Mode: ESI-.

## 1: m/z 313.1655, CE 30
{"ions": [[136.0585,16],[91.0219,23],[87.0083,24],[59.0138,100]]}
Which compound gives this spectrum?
Composition C16H25O6-; not identified further. tR 120 s.
Peaks: 87.0083 C3H3O3-; 59.0138 C2H3O2-

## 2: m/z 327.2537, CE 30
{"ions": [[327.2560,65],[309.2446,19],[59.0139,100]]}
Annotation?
Composition C19H35O4-; not identified further. tR 120 s.
Peaks: 327.2560 C19H35O4- precursor; 59.0139 C2H3O2-

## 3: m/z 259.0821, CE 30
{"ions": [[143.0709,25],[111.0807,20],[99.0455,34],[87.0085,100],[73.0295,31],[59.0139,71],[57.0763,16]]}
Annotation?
Composition C11H15O7-; not identified further. tR 120 s.
Peaks: 143.0709 C7H11O3-; 111.0807 C7H11O-; 99.0455 C5H7O2-; 87.0085 C3H3O3-; 73.0295 C3H5O2-; 59.0139 C2H3O2-

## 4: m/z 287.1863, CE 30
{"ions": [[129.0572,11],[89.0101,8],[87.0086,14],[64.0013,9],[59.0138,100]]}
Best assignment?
Composition C15H27O5-; not identified further. tR 120 s.
Peaks: 87.0086 C3H3O3-; 59.0138 C2H3O2-

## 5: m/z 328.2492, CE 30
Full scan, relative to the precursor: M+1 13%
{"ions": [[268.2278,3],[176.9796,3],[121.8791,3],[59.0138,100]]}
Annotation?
Composition C18H34NO4-; not identified further. tR 121 s.
Peaks: 59.0138 C2H3O2-

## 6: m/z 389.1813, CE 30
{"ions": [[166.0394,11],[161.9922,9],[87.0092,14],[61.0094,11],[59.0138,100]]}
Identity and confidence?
Composition C18H29O9-; not identified further. tR 121 s.
Peaks: 87.0092 C3H3O3-; 59.0138 C2H3O2-

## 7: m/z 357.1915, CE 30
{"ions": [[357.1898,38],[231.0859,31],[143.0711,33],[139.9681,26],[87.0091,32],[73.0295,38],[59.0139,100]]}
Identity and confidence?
Composition C18H29O7-; not identified further. tR 121 s.
Peaks: 357.1898 C18H29O7- precursor; 143.0711 C7H11O3-; 87.0091 C3H3O3-; 73.0295 C3H5O2-; 59.0139 C2H3O2-

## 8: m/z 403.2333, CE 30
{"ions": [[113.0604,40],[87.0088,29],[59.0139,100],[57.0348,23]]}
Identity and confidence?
Composition C20H35O8-; not identified further. tR 122 s.
Peaks: 113.0604 C6H9O2-; 87.0088 C3H3O3-; 59.0139 C2H3O2-; 57.0348 C3H5O-

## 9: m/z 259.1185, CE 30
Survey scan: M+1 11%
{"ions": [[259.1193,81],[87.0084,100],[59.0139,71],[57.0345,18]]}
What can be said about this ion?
Composition C12H19O6-; not identified further. tR 122 s.
Peaks: 259.1193 C12H19O6- precursor; 87.0084 C3H3O3-; 59.0139 C2H3O2-; 57.0345 C3H5O-

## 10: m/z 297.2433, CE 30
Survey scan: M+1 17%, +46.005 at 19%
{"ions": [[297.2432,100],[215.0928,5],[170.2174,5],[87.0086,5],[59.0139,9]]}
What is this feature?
Composition C18H33O3-; not identified further. tR 123 s.
Peaks: 297.2432 C18H33O3- precursor; 87.0086 C3H3O3-; 59.0139 C2H3O2-

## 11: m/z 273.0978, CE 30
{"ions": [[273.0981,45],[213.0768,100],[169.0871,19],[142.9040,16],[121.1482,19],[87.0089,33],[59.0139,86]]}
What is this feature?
Composition C12H17O7-; not identified further. tR 123 s.
Peaks: 273.0981 C12H17O7- precursor; 213.0768 C10H13O5- (C2H4O2 lost); 169.0871 C9H13O3-; 87.0089 C3H3O3-; 59.0139 C2H3O2-

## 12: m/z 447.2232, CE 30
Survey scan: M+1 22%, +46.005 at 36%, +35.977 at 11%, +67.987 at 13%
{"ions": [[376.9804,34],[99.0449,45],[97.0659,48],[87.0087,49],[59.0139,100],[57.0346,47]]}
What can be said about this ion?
Composition C21H35O10-; not identified further. tR 123 s.
Peaks: 99.0449 C5H7O2-; 97.0659 C6H9O-; 87.0087 C3H3O3-; 59.0139 C2H3O2-; 57.0346 C3H5O-

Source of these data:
Organism: Caenorhabditis elegans
Mass spectrometer: Thermo Orbitrap ID-X Tribrid
Genotype: osm-8(dr170) mutant
Method: negative mode lipidomics, C18
Material: whole worms (day 1 adults)
Medium: NGM plates with OP50, 51 mM NaCl
Time: day 1 adult
Sample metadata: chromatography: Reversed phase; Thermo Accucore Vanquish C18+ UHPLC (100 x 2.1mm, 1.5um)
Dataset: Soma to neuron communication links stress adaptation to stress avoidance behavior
